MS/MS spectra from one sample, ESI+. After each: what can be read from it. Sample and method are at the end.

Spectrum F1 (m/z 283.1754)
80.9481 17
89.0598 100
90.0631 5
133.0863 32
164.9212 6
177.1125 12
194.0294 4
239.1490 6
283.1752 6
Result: Hexaethylene glycol, OCCOCCOCCOCCOCCOCCO; C12H26O7, [M+H]+. No standard was run. Class: Organooxygen compounds. Elutes at 173 s.
Possible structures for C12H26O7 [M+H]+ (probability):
  Hexaethylene glycol, OCCOCCOCCOCCOCCOCCO, p=0.96
  other, p=0.04
Peaks:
  283.1752 C12H27O7+ (precursor)
  239.1490 C10H23O6+ loss of C2H4O
  177.1125 C8H17O4+ from *CCOCCOCCOCCO
  133.0863 C6H13O3+ from *CCOCCOCCO
  89.0598 C4H9O2+ from *CCOCCO

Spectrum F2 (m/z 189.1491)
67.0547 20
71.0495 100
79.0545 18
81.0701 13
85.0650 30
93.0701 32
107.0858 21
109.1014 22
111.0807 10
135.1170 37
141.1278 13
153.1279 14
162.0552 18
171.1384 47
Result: Likely formula C10H20O3 ([M+H]+, ion C10H21O3+). Elutes at 186 s.
Possible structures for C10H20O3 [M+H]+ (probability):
  10-Hydroxydecanoic acid, O=C(O)CCCCCCCCCO, p=0.06
  2,6-Dimethyl-7-octene-2,3,6-triol, C=CC(C)(O)CCC(O)C(C)(C)O, p=0.04
  other, p=0.90
Peaks:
  171.1384 C10H19O2+ loss of H2O
  153.1279 C10H17O+ loss of 2 H2O
  141.1278 C9H17O+ loss of CH4O2
  135.1170 C10H15+ loss of 3 H2O
  111.0807 C7H11O+ loss of C3H10O2
  109.1014 C8H13+ loss of C2H8O3
  107.0858 C8H11+ loss of C2H10O3
  93.0701 C7H9+ loss of C3H12O3
  85.0650 C5H9O+
  81.0701 C6H9+
  79.0545 C6H7+
  71.0495 C4H7O+
  67.0547 C5H7+

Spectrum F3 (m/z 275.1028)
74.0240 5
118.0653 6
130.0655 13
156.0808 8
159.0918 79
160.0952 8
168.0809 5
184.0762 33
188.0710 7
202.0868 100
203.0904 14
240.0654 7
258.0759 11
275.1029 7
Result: C14H15N2O4+ fits the precursor and fragments; [M+H]+ of C14H14N2O4. Structure not assigned. Elutes at 203 s.
Peaks:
  275.1029 C14H15N2O4+ (precursor)
  258.0759 C14H12NO4+ loss of NH3
  240.0654 C14H10NO3+ loss of H2O + NH3
  202.0868 C12H12NO2+ loss of C2H3NO2
  188.0710 C11H10NO2+ loss of C3H5NO2
  184.0762 C12H10NO+ loss of C2H5NO3
  168.0809 C12H10N+
  159.0918 C10H11N2+
  156.0808 C11H10N+
  130.0655 C9H8N+
  118.0653 C8H8N+
  74.0240 C2H4NO2+

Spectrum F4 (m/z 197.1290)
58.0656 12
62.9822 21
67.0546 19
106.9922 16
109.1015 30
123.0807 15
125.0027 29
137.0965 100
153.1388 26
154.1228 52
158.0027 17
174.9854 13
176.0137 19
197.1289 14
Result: Composition C10H17N2O2+; not identified further. Elutes at 205 s.
Peaks:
  197.1289 C10H17N2O2+ (precursor)
  154.1228 C9H16NO+ loss of HNCO
  153.1388 C9H17N2+ loss of CO2
  137.0965 C9H13O+ loss of CH4N2O
  123.0807 C8H11O+ loss of C2H6N2O
  109.1015 C8H13+ loss of C2H4N2O2
  67.0546 C5H7+
  58.0656 C3H8N+

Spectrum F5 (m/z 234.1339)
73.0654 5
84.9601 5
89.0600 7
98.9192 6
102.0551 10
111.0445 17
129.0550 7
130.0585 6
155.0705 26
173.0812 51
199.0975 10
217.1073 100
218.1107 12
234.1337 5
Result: Composition C10H20NO5+; not identified further. Elutes at 229 s.
Peaks:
  234.1337 C10H20NO5+ (precursor)
  217.1073 C10H17O5+ loss of NH3
  199.0975 C10H15O4+ loss of H2O + NH3
  173.0812 C8H13O4+ loss of C2H7NO
  155.0705 C8H11O3+ loss of C2H9NO2
  129.0550 C6H9O3+
  111.0445 C6H7O2+
  89.0600 C4H9O2+
  73.0654 C4H9O+

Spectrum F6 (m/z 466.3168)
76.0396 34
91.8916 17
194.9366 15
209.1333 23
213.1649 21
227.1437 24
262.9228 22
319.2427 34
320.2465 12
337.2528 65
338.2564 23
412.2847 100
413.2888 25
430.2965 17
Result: Level 3: C26H43NO6 | [M+H]+ | glycocholic acid or isomer | C1CC2(C)C(CC1O)CC(O)C1C2CC(O)C2(C)C(C(C)CCC(=O)NCC(=O)O)CCC12. (Steroids and steroid derivatives). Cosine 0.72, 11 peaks. Elutes at 288 s.
Peaks:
  430.2965 C26H40NO4+ loss of 2 H2O
  412.2847 C26H38NO3+ loss of 3 H2O
  337.2528 C24H33O+
  319.2427 C24H31+
  227.1437 C16H19O+
  213.1649 C16H21+
  209.1333 C16H17+
  76.0396 C2H6NO2+

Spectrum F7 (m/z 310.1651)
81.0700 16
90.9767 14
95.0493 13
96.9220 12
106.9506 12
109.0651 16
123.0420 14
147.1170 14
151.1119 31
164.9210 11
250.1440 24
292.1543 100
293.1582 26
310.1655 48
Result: Composition C16H24NO5+; not identified further. Elutes at 311 s.
Peaks:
  310.1655 C16H24NO5+ (precursor)
  292.1543 C16H22NO4+ loss of H2O
  250.1440 C14H20NO3+ loss of C2H4O2
  151.1119 C10H15O+
  147.1170 C11H15+
  109.0651 C7H9O+
  95.0493 C6H7O+
  81.0700 C6H9+

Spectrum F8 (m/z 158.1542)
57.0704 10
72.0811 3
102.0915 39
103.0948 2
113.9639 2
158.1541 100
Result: Likely formula C9H19NO ([M+H]+, ion C9H20NO+). Elutes at 313 s.
Peaks:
  158.1541 C9H20NO+ (precursor)
  102.0915 C5H12NO+ loss of C4H8
  72.0811 C4H10N+ loss of C5H10O
  57.0704 C4H9+

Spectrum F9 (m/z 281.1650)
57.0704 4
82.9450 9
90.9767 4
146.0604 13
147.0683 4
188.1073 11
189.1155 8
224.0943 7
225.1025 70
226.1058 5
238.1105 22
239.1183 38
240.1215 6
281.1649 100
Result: Ion formula probably C18H21N2O+. Elutes at 323 s.
Peaks:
  281.1649 C18H21N2O+ (precursor)
  239.1183 C15H15N2O+ loss of C3H6
  238.1105 C15H14N2O+•
  225.1025 C14H13N2O+ loss of C4H8
  224.0943 C14H12N2O+•
  189.1155 C12H15NO+•
  188.1073 C12H14NO+ loss of C6H7N
  146.0604 C9H8NO+
  57.0704 C4H9+

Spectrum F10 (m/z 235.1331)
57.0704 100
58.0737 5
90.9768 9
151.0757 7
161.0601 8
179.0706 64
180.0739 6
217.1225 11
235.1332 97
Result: Composition C14H19O3+; not identified further. Elutes at 347 s.
Peaks:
  235.1332 C14H19O3+ (precursor)
  217.1225 C14H17O2+ loss of H2O
  179.0706 C10H11O3+ loss of C4H8
  161.0601 C10H9O2+ loss of C4H10O
  151.0757 C9H11O2+ loss of C5H8O
  57.0704 C4H9+

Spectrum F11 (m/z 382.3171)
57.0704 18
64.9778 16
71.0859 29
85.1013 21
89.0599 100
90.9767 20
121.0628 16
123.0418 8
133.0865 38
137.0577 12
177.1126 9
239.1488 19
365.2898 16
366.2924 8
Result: Likely formula C19H40O6 ([M+NH4]+, ion C19H44NO6+). Elutes at 363 s.
Possible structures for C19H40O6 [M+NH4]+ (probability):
  3,6,9,12,15-Pentaoxatetracosan-1-ol, CCCCCCCCCOCCOCCOCCOCCOCCO, p=0.51
  CCC(C)CCCCCOCCOCCOCCOCCOCCO, p=0.05
  CC(C)CCCCCCOCCOCCOCCOCCOCCO, p=0.04
  CCCCCC(C)CCOCCOCCOCCOCCOCCO, p=0.04
  CCCCCCC(C)COCCOCCOCCOCCOCCO, p=0.03
  other, p=0.33
Peaks:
  365.2898 C19H41O6+ loss of NH3
  239.1488 C10H23O6+
  177.1126 C8H17O4+
  133.0865 C6H13O3+
  89.0599 C4H9O2+
  85.1013 C6H13+
  71.0859 C5H11+
  57.0704 C4H9+

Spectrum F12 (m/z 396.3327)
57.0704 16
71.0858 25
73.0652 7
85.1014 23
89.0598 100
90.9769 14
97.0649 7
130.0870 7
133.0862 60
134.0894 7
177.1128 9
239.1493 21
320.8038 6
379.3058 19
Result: Likely formula C20H42O6 ([M+NH4]+, ion C20H46NO6+). Class: Organooxygen compounds. Elutes at 383 s.
Possible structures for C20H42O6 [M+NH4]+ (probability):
  2-[2-[2-[2-(2-decoxyethoxy)ethoxy]ethoxy]ethoxy]ethanol, CCCCCCCCCCOCCOCCOCCOCCOCCO, p=0.52
  CCCCC(C)CCCCOCCOCCOCCOCCOCCO, p=0.06
  CCCCCCC(C)CCOCCOCCOCCOCCOCCO, p=0.05
  CC(C)CCCCCCCOCCOCCOCCOCCOCCO, p=0.04
  CCCCCC(C)CCCOCCOCCOCCOCCOCCO, p=0.04
  other, p=0.29
Peaks:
  379.3058 C20H43O6+ loss of NH3
  239.1493 C10H23O6+
  177.1128 C8H17O4+
  133.0862 C6H13O3+
  97.0649 C6H9O+
  89.0598 C4H9O2+
  85.1014 C6H13+
  73.0652 C4H9O+
  71.0858 C5H11+
  57.0704 C4H9+

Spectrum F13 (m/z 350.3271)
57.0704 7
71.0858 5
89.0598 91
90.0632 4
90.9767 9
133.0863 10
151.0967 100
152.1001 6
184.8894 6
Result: Likely formula C19H40O4 ([M+NH4]+, ion C19H44NO4+). Class: Organooxygen compounds. Elutes at 448 s.
Possible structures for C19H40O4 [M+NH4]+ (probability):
  2-[2-(2-tridecoxyethoxy)ethoxy]ethanol, CCCCCCCCCCCCCOCCOCCOCCO, p=0.50
  2-[2-(2-tridecan-2-yloxyethoxy)ethoxy]ethanol, CCCCCCCCCCCC(C)OCCOCCOCCO, p=0.09
  other, p=0.41
Peaks:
  151.0967 C6H15O4+
  71.0858 C5H11+
  57.0704 C4H9+

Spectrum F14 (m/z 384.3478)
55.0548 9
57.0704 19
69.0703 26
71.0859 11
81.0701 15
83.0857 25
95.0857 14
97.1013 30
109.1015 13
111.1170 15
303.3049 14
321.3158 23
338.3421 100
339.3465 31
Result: Likely formula C23H45NO3 ([M+H]+, ion C23H46NO3+). Elutes at 491 s.
Peaks:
  338.3421 C22H44NO+ loss of CH2O2
  321.3158 C22H41O+ loss of CH5NO2
  303.3049 C22H39+ loss of CH7NO3
  111.1170 C8H15+
  109.1015 C8H13+
  97.1013 C7H13+
  95.0857 C7H11+
  83.0857 C6H11+
  81.0701 C6H9+
  71.0859 C5H11+
  69.0703 C5H9+
  57.0704 C4H9+
  55.0548 C4H7+

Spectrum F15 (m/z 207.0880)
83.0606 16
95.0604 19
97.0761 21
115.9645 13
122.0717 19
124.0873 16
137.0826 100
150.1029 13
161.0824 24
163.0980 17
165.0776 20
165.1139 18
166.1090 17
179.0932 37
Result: Composition C9H11N4O2+; not identified further. Elutes at 508 s.
Peaks:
  179.0932 C8H11N4O+ loss of CO
  165.0776 C7H9N4O+ loss of C2H2O
  163.0980 C8H11N4+ loss of CO2
  161.0824 C8H9N4+ loss of CH2O2
  137.0826 C6H9N4+ loss of C3H2O2
  124.0873 C6H10N3+ loss of C3HNO2
  122.0717 C6H8N3+ loss of C3H3NO2
  97.0761 C5H9N2+
  95.0604 C5H7N2+
  83.0606 C4H7N2+

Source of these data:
Source: Rattus norvegicus
Acquired on: Q Exactive
This injection: time: baseline; sex: female
Project: Nicotine Feeding Response Metabolomics
